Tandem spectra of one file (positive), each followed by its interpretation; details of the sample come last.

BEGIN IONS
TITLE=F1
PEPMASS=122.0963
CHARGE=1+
105.069 100 C8H9+ (loss of NH3)
122.095 41 C8H12N+ precursor
106.071 13
84.961 12
106.049 7
104.055 7
END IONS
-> The ion is C8H12N+. Likely class: Benzene and substituted derivatives. Estimated probability 0.99. tR 51 s.

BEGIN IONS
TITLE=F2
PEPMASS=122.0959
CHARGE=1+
122.096 100 C8H12N+ precursor
105.070 72 C8H9+ (loss of NH3)
106.073 9
107.075 6
103.038 5
104.994 5
END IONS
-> The ion is C8H12N+. Likely class: Benzene and substituted derivatives. Estimated probability 1.00. tR 52 s.

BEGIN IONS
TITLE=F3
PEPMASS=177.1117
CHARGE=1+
141.090 100 C8H13O2+ (loss of 2 H2O)
97.065 51 C6H9O+ (loss of C2H8O3)
159.103 38 C8H15O3+ (loss of H2O)
97.971 28
123.082 27 C8H11O+ (loss of 3 H2O)
141.055 26
95.085 22 C7H11+ (loss of CH6O4)
160.105 21
141.117 19
177.112 17 C8H17O4+ precursor
END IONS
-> C8H17O4+; most likely C8H16O4 as [M+H]+. No structure assigned. Estimated probability 0.94. tR 64 s.
Possible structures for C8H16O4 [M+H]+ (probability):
- 8% CC(O)C1(O)CCC(O)OC1C (in silico)
- 4% 2,3-Dihydropyrenophorolic acid, CC(O)CCC(O)CCC(=O)O
- 88% none of these

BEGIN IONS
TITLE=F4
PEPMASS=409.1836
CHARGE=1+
188.070 100 C11H10NO2+
205.099 85 C11H13N2O2+
206.099 22
144.078 12 C5H10N3O2+
159.088 12 C5H11N4O2+
189.070 12 C15H9+
253.129 12 C11H17N4O3+ (loss of C11H8O)
233.077 10
121.086 10 C5H13O3+
204.098 9 C7H14N3O4+
265.059 9 C15H9N2O3+ (loss of C7H16N2O)
143.061 8 C9H7N2+
208.086 8 C13H10N3+
293.212 7
205.768 7
223.093 7
170.062 6
311.880 5
END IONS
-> The ion is C22H25N4O4+. Likely class: Indoles and derivatives. Estimated probability 0.99. tR 74 s.

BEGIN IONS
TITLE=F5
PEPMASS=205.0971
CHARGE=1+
188.071 100 C11H10NO2+ (loss of NH3)
205.098 30 C11H13N2O2+ precursor
146.060 14 C9H8NO+ (loss of C2H5NO)
189.075 11
END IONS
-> The ion is C11H13N2O2+. Likely class: Indoles and derivatives. Estimated probability 1.00. tR 75 s.

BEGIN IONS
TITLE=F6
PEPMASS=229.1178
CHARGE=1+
229.118 100 C10H17N2O4+ precursor
183.112 68 C9H15N2O2+ (loss of CH2O2)
118.086 41 C5H12NO2+ (loss of C5H5NO2)
138.093 12
116.068 7
95.128 7
211.109 7 C10H15N2O3+ (loss of H2O)
155.117 6 C8H15N2O+ (loss of C2H2O3)
183.141 6
184.116 6
86.086 6
116.105 6
153.090 6 C9H13O2+ (loss of CH4N2O2)
149.061 5 C9H9O2+ (loss of CH8N2O2)
105.030 5 C2H5N2O3+ (loss of C8H12O)
212.121 5
150.067 5
210.859 5
END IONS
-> C10H17N2O4+; most likely C10H16N2O4 as [M+H]+. No structure assigned. Likely class: Carboxylic acids and derivatives. Estimated probability 0.97. tR 82 s.
Possible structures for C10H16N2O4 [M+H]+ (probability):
- 43% Pyroglutamylvaline, CC(C)C(NC(=O)C1CCC(=O)N1)C(=O)O
- 57% none of these

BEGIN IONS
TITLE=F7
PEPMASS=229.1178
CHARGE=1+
229.120 100 C10H17N2O4+ precursor
183.113 87 C9H15N2O2+ (loss of CH2O2)
118.087 21 C5H12NO2+ (loss of C5H5NO2)
84.042 17
211.108 15 C10H15N2O3+ (loss of H2O)
149.061 11 C9H9O2+ (loss of CH8N2O2)
119.090 6
138.091 6 C8H12NO+ (loss of C2H5NO3)
155.123 6
183.154 6
106.041 6
116.061 5
154.092 5
184.114 5
185.117 5
193.117 5
100.078 5 C5H10NO+ (loss of C5H7NO3)
144.090 5
END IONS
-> The ion is C10H17N2O4+. Likely class: Carboxylic acids and derivatives. Estimated probability 0.98. tR 83 s.

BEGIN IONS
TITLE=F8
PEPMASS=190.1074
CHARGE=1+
144.102 100 C7H14NO2+ (loss of CH2O2)
190.107 41 C8H16NO4+ precursor
172.097 18 C8H14NO3+ (loss of H2O)
112.072 11
118.087 8 C5H12NO2+ (loss of C3H4O2)
145.999 7
145.099 6
173.099 6
153.093 5
END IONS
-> The ion is C8H16NO4+. Likely class: Carboxylic acids and derivatives. Estimated probability 1.00. tR 122 s.

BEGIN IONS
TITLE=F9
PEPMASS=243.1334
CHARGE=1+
197.129 100 C10H17N2O2+ (loss of CH2O2)
243.134 71 C11H19N2O4+ precursor
86.097 41 C5H12N+ (loss of C6H7NO4)
132.103 25 C6H14NO2+ (loss of C5H5NO2)
225.125 16 C11H17N2O3+ (loss of H2O)
198.129 14
133.103 12 C10H13+ (loss of CH6N2O4)
226.125 9
197.097 9
181.090 7
201.068 7
151.111 6 C10H15O+ (loss of CH4N2O3)
153.090 6 C9H13O2+ (loss of C2H6N2O2)
185.128 6 C9H17N2O2+ (loss of C2H2O2)
218.150 6
129.064 6 C5H9N2O2+ (loss of C6H10O2)
207.133 6
84.045 6 C4H6NO+ (loss of C7H13NO3)
END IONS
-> C11H19N2O4+; most likely C11H18N2O4 as [M+H]+. No structure assigned. Likely class: Carboxylic acids and derivatives. Estimated probability 0.85. tR 135 s.
Possible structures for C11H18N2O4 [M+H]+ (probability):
- 38% Pyroglutamylleucine, CC(C)CC(NC(=O)C1CCC(=O)N1)C(=O)O
- 7% PyroglutamylIsoleucine, CCC(C)C(NC(=O)C1CCC(=O)N1)C(=O)O
- 5% 2-[(5-oxopyrrolidine-2-carbonyl)amino]hexanoic acid, CCCCC(NC(=O)C1CCC(=O)N1)C(=O)O
- 50% none of these

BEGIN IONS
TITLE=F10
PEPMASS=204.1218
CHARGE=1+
187.097 100 C9H15O4+ (loss of NH3)
169.086 33 C9H13O3+ (loss of H2O + NH3)
188.098 23
151.071 20
204.123 18 C9H18NO4+ precursor
95.101 13
123.078 13
159.101 12 C8H15O3+ (loss of CH3NO)
192.089 12
170.094 10
141.091 10 C8H13O2+ (loss of CH5NO2)
188.126 10
143.104 9
187.193 9
95.085 9 C7H11+ (loss of C2H7NO4)
99.082 8 C6H11O+ (loss of C3H7NO3)
166.094 8
170.130 8
END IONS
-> C9H18NO4+; most likely C9H14O4 as [M+NH4]+. No structure assigned. Estimated probability 0.93. tR 145 s.
Possible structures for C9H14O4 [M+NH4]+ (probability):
- 12% 5-(2-Methylpropyl)tetrahydro-2-oxo-3-furancarboxylic acid, CC(C)CC1CC(C(=O)O)C(=O)O1
- 5% 5-Butyltetrahydro-2-oxo-3-furancarboxylic acid, CCCCC1CC(C(=O)O)C(=O)O1
- 3% 3-(Carboxymethyl)-2,2-dimethylcyclobutanecarboxylic acid, CC1(C)C(CC(=O)O)CC1C(=O)O
- 3% 4-butyl-5-oxooxolane-2-carboxylic acid, CCCCC1CC(C(=O)O)OC1=O
- 77% none of these

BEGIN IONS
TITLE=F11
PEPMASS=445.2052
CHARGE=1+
265.144 100 C15H21O4+ (loss of C6H12O6)
266.147 21
247.133 12 C15H19O3+ (loss of C6H14O7)
193.087 7 C11H13O3+
111.041 5
217.124 5 C14H17O2+
END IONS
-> [M+H]+ of C21H32O10; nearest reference CC(C=CC1(O)C2(C)COC1(C)CC(OC1OC(CO)C(O)C(O)C1O)C2)=CC(=O)O, or a close isomer. Compound class: Lipids and lipid-like molecules > Prenol lipids. tR 151 s.

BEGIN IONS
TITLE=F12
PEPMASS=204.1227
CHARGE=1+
158.118 100 C8H16NO2+ (loss of CH2O2)
204.123 53 C9H18NO4+ precursor
160.125 23
147.103 15 C7H15O3+ (loss of C2H3NO)
86.099 14
186.115 13 C9H16NO3+ (loss of H2O)
187.111 12
159.121 12
102.055 11 C4H8NO2+ (loss of C5H10O2)
187.079 10
141.091 9 C8H13O2+ (loss of CH5NO2)
158.148 9
END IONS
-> The ion is C9H18NO4+. Likely class: Carboxylic acids and derivatives. Estimated probability 0.92. tR 156 s.

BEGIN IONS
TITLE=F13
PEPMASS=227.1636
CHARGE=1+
209.155 100 C13H21O2+ (loss of H2O)
227.167 81 C13H23O3+ precursor
127.112 60 C8H15O+ (loss of C5H8O2)
123.081 37 C8H11O+ (loss of C5H12O2)
191.142 30 C13H19O+ (loss of 2 H2O)
211.093 21
109.102 17 C8H13+ (loss of C5H10O3)
210.195 15
151.112 15 C10H15O+ (loss of C3H8O2)
173.132 15 C13H17+ (loss of 3 H2O)
149.094 14
210.158 14
163.113 13 C11H15O+ (loss of C2H8O2)
97.065 13 C6H9O+ (loss of C7H14O2)
137.104 12
109.125 11
167.149 11
127.072 10
END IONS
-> The ion is C13H23O3+. Estimated probability 0.98. tR 175 s.

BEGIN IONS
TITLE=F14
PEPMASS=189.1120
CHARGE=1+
189.113 100 C9H17O4+ precursor
125.095 15 C8H13O+ (loss of CH2O2 + H2O)
171.103 10 C9H15O3+ (loss of H2O)
97.101 5 C7H13+ (loss of C2H4O4)
143.108 3 C8H15O2+ (loss of CH2O2)
153.093 2 C9H13O2+ (loss of 2 H2O)
126.099 2
172.105 2
107.086 1 C8H11+ (loss of CH6O4)
98.106 1
93.069 1
135.082 1 C9H11O+ (loss of 3 H2O)
107.057 1
97.125 1
99.078 1
143.085 1
173.130 1
111.082 1
END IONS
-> Neutral formula C9H16O4 ([M+H]+); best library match Azelaic acid, SMILES O=C(O)CCCCCCCC(=O)O. Shorthand FA 9:1;O2. (Lipids and lipid-like molecules / Fatty Acyls). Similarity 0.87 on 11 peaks. tR 186 s.

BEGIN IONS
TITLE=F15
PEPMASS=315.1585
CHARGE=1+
107.049 100 C7H7O+
191.105 43 C12H15O2+ (loss of C7H8O2)
149.060 42 C9H9O2+ (loss of C10H14O2)
133.065 30 C9H9O+ (loss of C10H14O3)
177.092 28 C11H13O2+ (loss of C8H10O2)
178.094 26
297.150 23 C19H21O3+ (loss of H2O)
107.068 17 C4H11O3+
279.145 17
298.155 13
211.077 12 C14H11O2+ (loss of C5H12O2)
245.167 11
174.125 10
105.032 10 C7H5O+
201.113 10 C10H17O4+ (loss of C9H6)
280.149 10
147.110 10
281.173 10
END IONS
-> The ion is C19H23O4+. Estimated probability 0.95. tR 194 s.

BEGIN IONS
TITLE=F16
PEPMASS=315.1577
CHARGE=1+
279.138 100 C19H19O2+ (loss of 2 H2O)
149.060 58 C9H9O2+ (loss of C10H14O2)
297.151 46 C19H21O3+ (loss of H2O)
280.143 35
211.076 33 C14H11O2+ (loss of C5H12O2)
241.085 17 C15H13O3+ (loss of C4H10O)
121.047 17
225.090 16 C15H13O2+ (loss of C4H10O2)
237.091 16 C16H13O2+ (loss of C3H10O2)
143.090 15
220.057 14
157.016 14
126.096 14
105.031 13
181.116 13
92.053 13
182.084 12
165.090 12 C10H13O2+ (loss of C9H10O2)
END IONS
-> The ion is C19H23O4+. Estimated probability 0.95. tR 207 s.

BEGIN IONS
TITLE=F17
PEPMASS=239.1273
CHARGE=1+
163.076 100 C10H11O2+ (loss of C3H8O2)
105.034 15 C7H5O+ (loss of C6H14O3)
239.131 11
123.044 9 C7H7O2+ (loss of C6H12O2)
164.076 7
163.110 6 C11H15O+ (loss of C2H4O3)
220.173 6
165.034 5
163.164 5
165.128 4 C11H17O+ (loss of C2H2O3)
END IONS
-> C13H19O4+; most likely C13H18O4 as [M+H]+. No structure assigned. Likely class: Benzene and substituted derivatives. Estimated probability 0.96. tR 242 s.
Possible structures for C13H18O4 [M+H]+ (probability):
- 30% 1-(2-hydroxypropoxy)propan-2-yl benzoate, CC(O)COCC(C)OC(=O)c1ccccc1
- 12% 3-(3-hydroxypropoxy)propyl benzoate, O=C(OCCCOCCCO)c1ccccc1
- 6% 2-(2-hydroxypropoxy)propyl benzoate, CC(O)COC(C)COC(=O)c1ccccc1
- 6% 1-(1-hydroxypropan-2-yloxy)propan-2-yl benzoate, CC(CO)OCC(C)OC(=O)c1ccccc1
- 3% 2-(1-hydroxypropan-2-yloxy)propyl benzoate, CC(CO)OC(C)COC(=O)c1ccccc1
- 43% none of these

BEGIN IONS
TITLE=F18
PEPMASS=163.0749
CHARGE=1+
163.075 100 C10H11O2+ precursor
105.034 74 C7H5O+ (loss of C3H6O)
125.971 14
105.073 9
END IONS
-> The ion is C10H11O2+. May be an in-source fragment. Estimated probability 0.96. tR 242 s.

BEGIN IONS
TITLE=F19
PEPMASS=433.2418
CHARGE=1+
245.138 100 C12H21O5+ (loss of C9H16O4)
227.128 78 C12H19O4+
415.232 72 C21H35O8+ (loss of H2O)
397.222 26 C21H33O7+ (loss of 2 H2O)
171.101 25 C9H15O3+
189.110 24 C9H17O4+
125.096 17 C8H13O+
246.142 13
416.235 12
431.238 12
97.098 11
228.131 11
247.145 9
190.117 7
229.132 7
413.220 6
415.162 6
417.239 6
END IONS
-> Best ion formula, uncertain: C21H37O9+. tR 257 s.

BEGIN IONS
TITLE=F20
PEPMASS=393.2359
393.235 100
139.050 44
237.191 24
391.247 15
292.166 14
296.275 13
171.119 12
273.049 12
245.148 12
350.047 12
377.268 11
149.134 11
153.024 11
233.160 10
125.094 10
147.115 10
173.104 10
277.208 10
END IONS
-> Unassigned. tR 262 s.

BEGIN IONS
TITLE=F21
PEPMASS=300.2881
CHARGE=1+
282.280 100 C18H36NO+ (loss of H2O)
283.282 47
300.289 23 C18H38NO2+ precursor
264.267 10 C18H34N+ (loss of 2 H2O)
97.110 9
283.343 9
95.093 8
173.157 8
151.123 8
282.229 8
109.052 8
161.094 7
282.204 7
283.152 7
281.245 7
265.244 6
245.226 6
263.208 6
END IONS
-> C18H38NO2+; most likely C18H37NO2 as [M+H]+. No structure assigned. Estimated probability 0.90. tR 331 s.

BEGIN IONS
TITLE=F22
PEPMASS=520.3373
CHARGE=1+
520.336 100 C26H51NO7P+ precursor
184.073 71 C5H15NO4P+
104.108 52 C5H14NO+
465.333 37 C24H50O6P+ (loss of C2HNO)
479.334 34
507.495 32
121.104 31
163.115 30
245.151 30 C16H21O2+
293.205 30
426.292 30
260.221 29 C14H30NO3+
503.338 29
227.118 28
157.108 27
235.169 27 C15H23O2+
155.140 26
321.102 25
END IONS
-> LPC 18:2, C26H50NO7P, [M+H]+; lysophosphatidylcholine by its class-specific fragments. Double-bond position and branching are not determined. tR 343 s.

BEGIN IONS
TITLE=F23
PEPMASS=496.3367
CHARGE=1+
496.340 100 C24H51NO7P+ precursor
184.074 64
133.085 25
104.106 22 C5H14NO+
185.076 17
177.114 15
149.098 14 C10H13O+
133.105 12
99.080 11 C6H11O+
254.131 11
371.247 11
305.164 11
121.069 10
415.291 10
232.133 10 C14H18NO2+
283.182 10
320.182 10
195.123 9
END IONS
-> [M+H]+ of LPC 16:0, C24H50NO7P (rule-based lipid annotation). The spectrum gives chain length, not branching or attachment site. tR 353 s.

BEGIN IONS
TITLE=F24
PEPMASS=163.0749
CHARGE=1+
163.075 100 C10H11O2+ precursor
105.033 35 C7H5O+ (loss of C3H6O)
106.033 6
105.104 5
END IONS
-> The ion is C10H11O2+. May be an in-source fragment. Estimated probability 0.95. tR 362 s.

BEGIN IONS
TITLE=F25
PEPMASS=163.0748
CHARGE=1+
163.075 100 C10H11O2+ precursor
105.034 28 C7H5O+ (loss of C3H6O)
106.038 12
91.041 3
END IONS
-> The ion is C10H11O2+. May be an in-source fragment. Estimated probability 0.95. tR 366 s.

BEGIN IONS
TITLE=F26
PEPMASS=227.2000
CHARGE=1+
209.189 100 C14H25O+ (loss of H2O)
191.181 48 C14H23+ (loss of 2 H2O)
153.128 40 C10H17O+ (loss of C4H10O)
227.203 29 C14H27O2+ precursor
95.087 27 C7H11+ (loss of C7H16O2)
101.059 25 C5H9O2+ (loss of C9H18)
109.103 23 C8H13+ (loss of C6H14O2)
136.119 19
189.128 16
192.182 16
111.113 16
210.194 16
97.100 15 C7H13+ (loss of C7H14O2)
157.126 13
173.126 13
125.132 13 C9H17+ (loss of C5H10O2)
121.099 12 C9H13+ (loss of C5H14O2)
123.115 12 C9H15+ (loss of C5H12O2)
END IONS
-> The ion is C14H27O2+. Likely class: Lactones. Estimated probability 1.00. tR 391 s.
Possible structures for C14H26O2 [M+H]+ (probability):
- 24% delta-Tetradecalactone, CCCCCCCCCC1CCCC(=O)O1
- 5% gamma-Tetradecalactone, CCCCCCCCCCC1CCC(=O)O1
- 3% 5-(5-methylnonyl)oxolan-2-one, CCCCC(C)CCCCC1CCC(=O)O1
- 68% none of these

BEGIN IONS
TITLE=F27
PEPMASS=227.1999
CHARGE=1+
209.190 100 C14H25O+ (loss of H2O)
191.178 45 C14H23+ (loss of 2 H2O)
227.201 34 C14H27O2+ precursor
129.094 22
109.098 22
135.115 16
121.102 14 C9H13+ (loss of C5H14O2)
115.077 13 C6H11O2+ (loss of C8H16)
171.137 13 C10H19O2+ (loss of C4H8)
125.093 12
97.100 11 C7H13+ (loss of C7H14O2)
143.107 11 C8H15O2+ (loss of C6H12)
144.111 11
126.100 10
101.060 10 C5H9O2+ (loss of C9H18)
149.132 9 C11H17+ (loss of C3H10O2)
86.103 9
123.116 9 C9H15+ (loss of C5H12O2)
END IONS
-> C14H27O2+; most likely C14H26O2 as [M+H]+. No structure assigned. Estimated probability 0.91. tR 393 s.

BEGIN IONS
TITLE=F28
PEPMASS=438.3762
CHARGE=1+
421.352 100 C23H49O6+ (loss of NH3)
239.150 25 C10H23O6+ (loss of C13H29N)
422.353 20
177.110 18
438.377 16 C23H52NO6+ precursor
133.085 13
240.157 6
89.058 6
199.231 6
272.152 5
423.364 5
221.125 5
271.262 5
283.246 5
272.260 5
321.258 4
373.260 4
86.103 4
END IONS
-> C23H52NO6+; most likely C23H48O6 as [M+NH4]+. No structure assigned. Likely class: Organooxygen compounds. Estimated probability 0.92. tR 420 s.
Possible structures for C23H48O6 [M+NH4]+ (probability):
- 37% 2-[2-[2-[2-(2-tridecoxyethoxy)ethoxy]ethoxy]ethoxy]ethanol, CCCCCCCCCCCCCOCCOCCOCCOCCOCCO
- 3% CCCCCCCCCCC(C)COCCOCCOCCOCCOCCO (in silico)
- 60% none of these

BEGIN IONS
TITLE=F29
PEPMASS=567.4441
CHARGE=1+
567.449 100 C30H63O9+ precursor
133.086 54 C6H13O3+
371.230 38 C16H35O9+ (loss of C14H28)
177.114 36 C8H17O4+
285.280 26 C18H37O2+
89.060 16 C4H9O2+
221.140 11 C10H21O5+
283.175 9 C12H27O7+
329.307 7 C20H41O3+
327.202 7 C14H31O8+
523.421 7 C28H59O8+ (loss of C2H4O)
197.226 6 C14H29+
241.255 6 C16H33O+
117.091 6 C6H13O2+
286.286 5
372.232 4
265.166 4 C12H25O6+
161.117 4 C8H17O3+
END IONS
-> C30H63O9+; most likely C30H62O9 as [M+H]+. No structure assigned. Likely class: Organooxygen compounds. Estimated probability 0.95. tR 438 s.
Possible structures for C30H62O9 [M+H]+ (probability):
- 49% CCCCCCCCCCCCCCOCCOCCOCCOCCOCCOCCOCCOCCO
- 51% none of these

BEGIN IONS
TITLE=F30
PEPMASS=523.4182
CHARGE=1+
523.421 100 C28H59O8+ precursor
133.086 60
177.113 45
327.202 37 C14H31O8+ (loss of C14H28)
89.059 31
285.279 27 C18H37O2+
329.305 16 C20H41O3+ (loss of C8H18O5)
328.207 10
221.139 9
117.092 9 C6H13O2+
283.175 7 C12H27O7+
286.281 7
197.227 7 C14H29+
241.252 7 C16H33O+
239.151 7 C10H23O6+
97.101 7 C7H13+
330.306 6
113.133 5 C8H17+
END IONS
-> C28H59O8+; most likely C28H58O8 as [M+H]+. No structure assigned. Likely class: Organooxygen compounds. Estimated probability 0.95. tR 439 s.
Possible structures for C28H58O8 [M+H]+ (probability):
- 45% CCCCCCCCCCCCCCOCCOCCOCCOCCOCCOCCOCCO
- 55% none of these

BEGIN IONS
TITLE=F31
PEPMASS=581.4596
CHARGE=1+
581.463 100 C31H65O9+ precursor
133.086 36
177.112 35
371.228 25 C16H35O9+
89.060 17
299.294 14 C19H39O2+
343.321 11 C21H43O3+
221.138 10
117.091 6 C6H13O2+
255.269 6 C17H35O+
283.175 4 C12H27O7+
327.203 4 C14H31O8+
372.227 3
493.408 3 C27H57O7+ (loss of C4H8O2)
239.149 3 C10H23O6+
131.070 3 C6H11O3+
300.295 3
107.070 3 C4H11O3+
END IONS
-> C31H65O9+; most likely C31H64O9 as [M+H]+. No structure assigned. Likely class: Organooxygen compounds. Estimated probability 0.95. tR 456 s.
Possible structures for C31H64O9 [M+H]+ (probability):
- 28% CCCCCCCCCCCCCCCOCCOCCOCCOCCOCCOCCOCCOCCO
- 72% none of these

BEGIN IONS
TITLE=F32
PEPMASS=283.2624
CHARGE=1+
283.264 100 C18H35O2+ precursor
265.251 81 C18H33O+ (loss of H2O)
247.242 65 C18H31+ (loss of 2 H2O)
167.144 47 C11H19O+ (loss of C7H16O)
248.248 42
125.096 34 C8H13O+ (loss of C10H22O)
143.107 31 C8H15O2+ (loss of C10H20)
95.084 30 C7H11+ (loss of C11H24O2)
195.175 30 C13H23O+ (loss of C5H12O)
181.156 29
266.258 28
109.100 28 C8H13+ (loss of C10H22O2)
177.157 27
85.099 25
137.128 25
213.183 25 C13H25O2+ (loss of C5H10)
107.084 24 C8H11+ (loss of C10H24O2)
185.153 24 C11H21O2+ (loss of C7H14)
END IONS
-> The ion is C18H35O2+. Likely class: Fatty Acyls. Estimated probability 1.00. tR 464 s.

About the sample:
Source: Homo sapiens
Instrument: maXis
Clinical group: healthy
Time: Week 12
Material: skin swab, armpit
Method: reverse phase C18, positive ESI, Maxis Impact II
Project: Lululemon clothes study
